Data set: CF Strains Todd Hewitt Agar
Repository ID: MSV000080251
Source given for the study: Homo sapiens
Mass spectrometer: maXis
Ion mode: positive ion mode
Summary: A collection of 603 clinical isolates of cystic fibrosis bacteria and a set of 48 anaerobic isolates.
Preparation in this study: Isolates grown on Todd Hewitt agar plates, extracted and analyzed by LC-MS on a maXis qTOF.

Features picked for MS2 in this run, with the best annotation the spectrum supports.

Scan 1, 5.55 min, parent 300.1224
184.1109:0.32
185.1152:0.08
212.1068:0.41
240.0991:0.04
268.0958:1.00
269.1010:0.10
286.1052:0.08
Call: Ion C17H18NO4+, likely [M+H]+ of C17H17NO4; structure open. Likely class: Coumarins and derivatives.
Ranked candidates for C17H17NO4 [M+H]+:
- COC(=O)c1cc2cc3c4c(c2oc1=O)CCCN4CCC3 (in silico) 0.20
- none of these 0.80
Fragment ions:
- 286.1052: C16H16NO4+ (CH2 lost)
- 268.0958: C16H14NO3+ (CH4O lost)
- 240.0991: C15H14NO2+ (C2H4O2 lost)
- 212.1068: C14H14NO+ (C3H4O3 lost)
- 184.1109: C13H14N+ (C4H4O4 lost)

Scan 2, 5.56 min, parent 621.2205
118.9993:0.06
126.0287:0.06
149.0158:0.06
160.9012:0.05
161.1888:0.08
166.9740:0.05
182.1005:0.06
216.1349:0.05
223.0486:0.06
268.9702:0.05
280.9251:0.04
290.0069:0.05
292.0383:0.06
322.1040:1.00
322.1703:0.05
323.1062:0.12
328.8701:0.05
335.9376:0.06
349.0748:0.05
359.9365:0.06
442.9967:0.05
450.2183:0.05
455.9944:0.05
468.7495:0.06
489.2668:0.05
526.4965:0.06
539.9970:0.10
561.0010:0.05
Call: Ion C34H34N2NaO8+, likely [2M+Na]+ of C17H17NO4; structure open. This ion alone may not settle the call.
Fragment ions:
- 450.2183: C32H29NNa+ (C2H5NO8 lost)
- 216.1349: C12H19NNaO+
- 182.1005: C6H16NO5+
